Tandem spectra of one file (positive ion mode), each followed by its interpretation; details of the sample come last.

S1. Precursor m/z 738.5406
dominant, over 60%	361.2735 [C23H37O3+]
major, 25 to 60%	280.2997 [C19H38N+] 378.2766 [C19H41NO4P+]
minor, 5 to 25%	91.0538 [C7H7+] 95.0852 [C7H11+] 119.0853 [C9H11+] 121.1010 [C9H13+] 129.0545 [C6H9O3+] 133.1010 [C10H13+] 203.1792 [C15H23+]
Assignment: Composition C42H77NO7P+; not identified further. Estimated probability 1.00. RT = 56.2 min

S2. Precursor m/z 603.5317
dominant, over 60%	603.5346 [C39H71O4+ precursor]
major, 25 to 60%	95.0853 [C7H11+] 109.1010 [C8H13+] 121.1012 [C9H13+] 135.1168 [C10H15+] 265.2526 [C18H33O+]
minor, 5 to 25%	97.1009 [C7H13+] 111.1167 [C8H15+] 149.1325 [C11H17+] 247.2421 [C18H31+]
Assignment: Ion C39H71O4+, likely [M+H-H2O]+ of C39H72O5; structure open. Estimated probability 0.96. RT = 56.3 min

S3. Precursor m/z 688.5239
dominant, over 60%	325.2734 [C20H37O3+]
major, 25 to 60%	339.2893 [C21H39O3+]
minor, 5 to 25%	266.2841 [C18H36N+] 311.2581 [C19H35O3+] 350.2452 [C17H37NO4P+] 364.2610 [C18H39NO4P+]
trace, up to 5%	95.0853 121.1011 135.1168 251.2368
Assignment: Ion C38H75NO7P+, likely [M+H]+ of C38H74NO7P; structure open. Class: Glycerophospholipids. Estimated probability 1.00. RT = 56.3 min

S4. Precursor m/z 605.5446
dominant, over 60%	95.0853 [C7H11+] 109.1010 [C8H13+] 121.1011 [C9H13+] 135.1168 [C10H15+]
major, 25 to 60%	97.1009 [C7H13+] 111.1167 [C8H15+] 123.1167 [C9H15+] 149.1325 [C11H17+] 265.2526 [C18H33O+] 605.5453 [C39H73O4+ precursor]
Assignment: Ion C39H73O4+, likely [M+H-H2O]+ of C39H74O5; structure open. Estimated probability 0.91. RT = 56.4 min

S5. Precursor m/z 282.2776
dominant, over 60%	282.2789 [C18H36NO+ precursor]
major, 25 to 60%	97.1009 [C7H13+] 111.1166 [C8H15+] 114.0912 [C6H12NO+] 135.1168 [C10H15+] 149.1325 [C11H17+] 247.2419 [C18H31+ (H2O + NH3 lost)] 265.2525 [C18H33O+ (NH3 lost)]
minor, 5 to 25%	95.0852 [C7H11+] 121.1011 [C9H13+]
Assignment: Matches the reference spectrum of FA 18:1 amide: C18H35NO, ion [M+H]+. RT = 56.7 min

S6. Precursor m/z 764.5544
dominant, over 60%	387.2892 [C25H39O3+]
minor, 5 to 25%	184.0733 [C5H15NO4P+] 361.2738 [C23H37O3+] 378.2770 [C19H41NO4P+]
trace, up to 5%	95.0852 119.0855 133.1013 185.0770 280.2998 404.2921 [C21H43NO4P+]
Assignment: Composition C44H79NO7P+; not identified further. Class: Glycerophospholipids. Estimated probability 1.00. RT = 57.0 min

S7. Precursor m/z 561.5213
dominant, over 60%	95.0852 [C7H11+] 109.1010 [C8H13+] 121.1011 [C9H13+] 279.2680 [C19H35O+]
major, 25 to 60%	93.0696 [C7H9+] 97.0644 [C6H9O+] 97.1008 [C7H13+] 107.0853 [C8H11+] 135.1167 [C10H15+]
minor, 5 to 25%	149.1325 [C11H17+]
Assignment: Ion formula probably C37H69O3+. Estimated probability 0.87. RT = 57.6 min

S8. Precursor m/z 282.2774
dominant, over 60%	282.2792 [C18H36NO+ precursor]
major, 25 to 60%	97.1010 [C7H13+] 111.1167 [C8H15+] 114.0913 [C6H12NO+] 135.1169 [C10H15+] 149.1326 [C11H17+] 247.2421 [C18H31+ (H2O + NH3 lost)] 265.2527 [C18H33O+ (NH3 lost)]
minor, 5 to 25%	95.0853 [C7H11+] 121.1012 [C9H13+]
Assignment: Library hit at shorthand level: FA 18:1 amide | C18H35NO | [M+H]+. RT = 57.7 min

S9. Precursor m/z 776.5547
dominant, over 60%	385.2735 [C25H37O3+]
major, 25 to 60%	392.2922 [C20H43NO4P+]
minor, 5 to 25%	91.0539 [C7H7+] 93.0696 [C7H9+] 119.0854 [C9H11+] 131.0855 [C10H11+] 184.0733 [C5H15NO4P+] 185.0770 294.3155 [C20H40N+]
trace, up to 5%	107.0854 [C8H11+]
Assignment: Composition C45H79NO7P+; not identified further. Estimated probability 1.00. RT = 57.8 min

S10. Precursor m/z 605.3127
dominant, over 60%	279.1143 [C15H20O3P+]
major, 25 to 60%	215.1431 [C15H19O+] 271.2059 [C19H27O+] 335.1771 [C19H28O3P+] 605.3154 [C33H51O6P2+ precursor]
minor, 5 to 25%	213.1640 [C16H21+] 223.0519 [C11H12O3P+] 243.1745 [C17H23O+] 297.1250 343.0857
Assignment: [M+H]+ of Bis (2,4-di-tert-butylphenyl) pentaerythritol diphosphite (C33H50O6P2); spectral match. CC(C)(C)c1ccc(OP2OCC3(CO2)COP(Oc2ccc(C(C)(C)C)cc2C(C)(C)C)OC3)c(C(C)(C)C)c1 No standard was run, so an isomer is possible. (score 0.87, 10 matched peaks). RT = 57.8 min

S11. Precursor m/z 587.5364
dominant, over 60%	95.0853 [C7H11+] 109.1010 [C8H13+]
major, 25 to 60%	93.0696 [C7H9+] 97.1009 [C7H13+] 107.0854 [C8H11+] 121.1012 [C9H13+] 133.1012 [C10H13+] 135.1168 [C10H15+] 305.2833 [C21H37O+] 587.5392 [C39H71O3+ precursor]
Assignment: Ion formula probably C39H71O3+. Estimated probability 0.71. RT = 57.9 min

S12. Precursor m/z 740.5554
dominant, over 60%	95.0853 [C7H11+] 363.2894 [C23H39O3+] 377.3049 [C24H41O3+]
major, 25 to 60%	93.0696 [C7H9+] 109.1011 [C8H13+] 121.1012 [C9H13+] 266.2842 [C18H36N+] 280.2999 [C19H38N+] 370.4042 [C24H52NO+] 371.4077
Assignment: Composition C42H79NO7P+; not identified further. Estimated probability 0.99. RT = 58.0 min

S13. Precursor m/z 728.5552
dominant, over 60%	337.2736 [C21H37O3+]
major, 25 to 60%	339.2892 [C21H39O3+] 365.3047 [C23H41O3+]
minor, 5 to 25%	95.0853 [C7H11+] 109.1010 [C8H13+] 273.2578 [C20H33+] 294.3155 [C20H40N+] 364.2611 [C18H39NO4P+] 390.2772 [C20H41NO4P+] 392.2922 [C20H43NO4P+]
Assignment: Ion C41H79NO7P+, likely [M+H]+ of C41H78NO7P; structure open. Estimated probability 1.00. RT = 58.8 min

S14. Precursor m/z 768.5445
dominant, over 60%	164.0084 [C2H8NNaO4P+] 605.5510 [C39H73O4+] 627.5324 [C39H72NaO4+]
major, 25 to 60%	120.9662
minor, 5 to 25%	184.0734 441.2383 [C21H39NaO6P+] 709.5151 725.5092 [C39H75NaO8P+ (C2H5N lost)] 768.5518 [C41H80NNaO8P+ precursor]
trace, up to 5%	145.9980 [C2H6NNaO3P+]
Assignment: Composition C41H80NNaO8P+; not identified further. Estimated probability 0.97. RT = 58.8 min

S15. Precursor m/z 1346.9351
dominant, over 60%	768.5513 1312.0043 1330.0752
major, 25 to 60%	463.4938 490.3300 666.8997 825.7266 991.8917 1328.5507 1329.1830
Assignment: No confident match or formula. RT = 58.9 min

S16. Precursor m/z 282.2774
dominant, over 60%	97.1009 [C7H13+] 135.1167 [C10H15+] 282.2789 [C18H36NO+ precursor]
major, 25 to 60%	95.0852 [C7H11+] 100.0754 [C5H10NO+] 111.1166 [C8H15+] 114.0912 [C6H12NO+] 121.1011 [C9H13+] 149.1325 [C11H17+] 247.2420 [C18H31+ (H2O + NH3 lost)]
Assignment: FA 18:1 amide, C18H35NO, [M+H]+ (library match). RT = 58.9 min

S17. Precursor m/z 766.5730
dominant, over 60%	361.2737 [C23H37O3+] 389.3047 [C25H41O3+]
major, 25 to 60%	184.0732 [C5H15NO4P+] 406.3081 [C21H45NO4P+]
minor, 5 to 25%	203.1794 [C15H23+] 308.3311 [C21H42N+] 375.2892 [C24H39O3+] 378.2769 [C19H41NO4P+] 668.4745 [C38H69O7P+•] 707.4987 [C41H72O7P+ (C3H9N lost)]
Assignment: Composition C44H81NO7P+; not identified further. Class: Glycerophospholipids. Estimated probability 1.00. RT = 58.9 min

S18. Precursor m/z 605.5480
dominant, over 60%	605.5511 [C39H73O4+ precursor]
major, 25 to 60%	95.0853 [C7H11+]
minor, 5 to 25%	97.1010 [C7H13+] 109.1011 [C8H13+] 111.1168 [C8H15+] 121.1012 [C9H13+] 123.1168 [C9H15+] 135.1169 [C10H15+] 247.2422 [C18H31+] 265.2528 [C18H33O+]
Assignment: Ion C39H73O4+, likely [M+H-H2O]+ of C39H74O5; structure open. Estimated probability 0.95. RT = 59.9 min

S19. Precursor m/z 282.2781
dominant, over 60%	282.2792 [C18H36NO+ precursor]
major, 25 to 60%	247.2422 [C18H31+ (H2O + NH3 lost)] 265.2528 [C18H33O+ (NH3 lost)]
minor, 5 to 25%	95.0854 [C7H11+] 97.1010 [C7H13+] 111.1168 [C8H15+] 114.0913 [C6H12NO+] 128.1070 [C7H14NO+] 135.1169 [C10H15+] 149.1326 [C11H17+]
Assignment: Lipid FA 18:1 amide (C18H35NO, [M+H]+), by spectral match. The chain is known only by its carbons and double bonds. RT = 60.0 min

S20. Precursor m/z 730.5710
dominant, over 60%	367.3207 [C23H43O3+]
major, 25 to 60%	266.2843 [C18H36N+] 339.2896 [C21H39O3+] 368.3241
minor, 5 to 25%	95.0854 [C7H11+] 97.1010 [C7H13+] 109.1011 [C8H13+] 121.1012 [C9H13+] 184.0734 [C5H15NO4P+] 364.2615 [C18H39NO4P+]
Assignment: Composition C41H81NO7P+; not identified further. Class: Glycerophospholipids. Estimated probability 0.99. RT = 60.1 min

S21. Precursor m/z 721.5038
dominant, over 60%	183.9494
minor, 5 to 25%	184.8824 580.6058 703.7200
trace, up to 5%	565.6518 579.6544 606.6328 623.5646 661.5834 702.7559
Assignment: Not annotated. RT = 60.2 min

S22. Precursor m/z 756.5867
dominant, over 60%	367.3204 [C23H43O3+]
minor, 5 to 25%	292.2998 [C20H38N+] 339.2894 [C21H39O3+] 390.2769 [C20H41NO4P+]
trace, up to 5%	95.0853 [C7H11+] 97.1009 109.1010 135.1168 293.2837 [C20H37O+] 418.3080
Assignment: Composition C43H83NO7P+; not identified further. Class: Glycerophospholipids. Estimated probability 0.99. RT = 60.4 min

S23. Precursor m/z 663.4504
dominant, over 60%	495.2654 [C30H40O4P+]
major, 25 to 60%	439.2032 [C26H32O4P+]
minor, 5 to 25%	383.1407 [C22H24O4P+] 551.3279 [C34H48O4P+]
trace, up to 5%	327.0785 607.3911 [C38H56O4P+ (C4H8 lost)]
Assignment: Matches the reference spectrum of Tris(2,4-di-tert-butylphenyl)phosphate. Formula C42H63O4P, ion [M+H]+, structure c1cc(C(C)(C)C)cc(C(C)(C)C)c1OP(=O)(Oc1ccc(C(C)(C)C)cc1C(C)(C)C)Oc1ccc(C(C)(C)C)cc1C(C)(C)C. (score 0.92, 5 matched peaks). RT = 60.8 min

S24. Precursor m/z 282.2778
dominant, over 60%	282.2791 [C18H36NO+ precursor]
major, 25 to 60%	97.1009 [C7H13+] 111.1167 [C8H15+] 114.0913 [C6H12NO+] 135.1169 [C10H15+] 247.2421 [C18H31+ (H2O + NH3 lost)] 265.2526 [C18H33O+ (NH3 lost)]
minor, 5 to 25%	95.0853 [C7H11+] 121.1012 [C9H13+] 149.1325 [C11H17+]
Assignment: C18H35NO, seen as [M+H]+: FA 18:1 amide. Double-bond position and branching are not determined. RT = 61.0 min

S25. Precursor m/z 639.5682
dominant, over 60%	335.3304 [C23H43O+] 639.5682 [C43H75O3+ precursor]
major, 25 to 60%	95.0852 [C7H11+] 121.1010 [C9H13+]
minor, 5 to 25%	93.0695 [C7H9+] 107.0851 [C8H11+] 109.1009 [C8H13+] 135.1166 [C10H15+] 283.2625 [C18H35O2+] 285.2208 [C20H29O+]
Assignment: C43H75O3+ fits the precursor and fragments; [M+H]+ of C43H74O3. Structure not assigned. RT = 61.1 min

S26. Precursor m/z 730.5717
dominant, over 60%	339.2891 [C21H39O3+]
minor, 5 to 25%	294.3153 [C20H40N+] 367.3201 [C23H43O3+] 392.2920 [C20H43NO4P+]
trace, up to 5%	95.0852 97.1008 121.1010 135.1167 265.2525 364.2610
Assignment: Composition C41H81NO7P+; not identified further. Estimated probability 0.99. RT = 61.2 min

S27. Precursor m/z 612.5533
dominant, over 60%	313.2735 [C19H37O3+] 339.2892 [C21H39O3+]
major, 25 to 60%	264.2682 [C18H34N+] 357.0669 577.5182 [C37H69O4+ (H2O + NH3 lost)]
minor, 5 to 25%	95.0853 [C7H11+] 265.2523 [C18H33O+] 283.2639 [C18H35O2+] 355.0697 594.5812
Assignment: Composition C37H74NO5+; not identified further. Class: Glycerolipids. Estimated probability 1.00. RT = 61.2 min

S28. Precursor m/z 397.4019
dominant, over 60%	397.4033 [C26H53O2+ precursor]
major, 25 to 60%	97.1008 [C7H13+] 103.0751 [C5H11O2+] 135.1167 [C10H15+]
minor, 5 to 25%	95.0852 [C7H11+] 117.0908 [C6H13O2+] 121.1011 [C9H13+] 125.0959 [C8H13O+] 139.1116 [C9H15O+] 149.1324 [C11H17+]
Assignment: Ion formula probably C26H53O2+. Estimated probability 0.85. RT = 61.2 min

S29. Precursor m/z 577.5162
dominant, over 60%	577.5185 [C37H69O4+ precursor]
major, 25 to 60%	95.0853 [C7H11+] 109.1010 [C8H13+]
minor, 5 to 25%	97.1009 [C7H13+] 121.1011 [C9H13+] 123.1167 [C9H15+] 135.1168 [C10H15+] 239.2368 [C16H31O+] 247.2419 [C18H31+] 265.2526 [C18H33O+]
Assignment: Composition C37H69O4+; not identified further. Class: Glycerolipids. Estimated probability 1.00. RT = 61.3 min

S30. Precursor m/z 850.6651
dominant, over 60%	184.0732 [C5H15NO4P+]
major, 25 to 60%	850.6730 [C50H93NO7P+ precursor]
minor, 5 to 25%	124.9999 [C2H6O4P+]
trace, up to 5%	98.9840 104.1069 185.0769
Assignment: [M+H]+ of PC O-42:5, C50H92NO7P (rule-based lipid annotation). Sum composition; the individual chains are not resolved. RT = 61.3 min

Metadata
Organism or sample type: Homo sapiens
MS platform: LTQ Orbitrap Velos
Method: lipidomics, positive mode
Material: Calu-3 2B4 cells
Treatment: MERS-CoV delta35 mutant infection
Time: 7 hours
Title: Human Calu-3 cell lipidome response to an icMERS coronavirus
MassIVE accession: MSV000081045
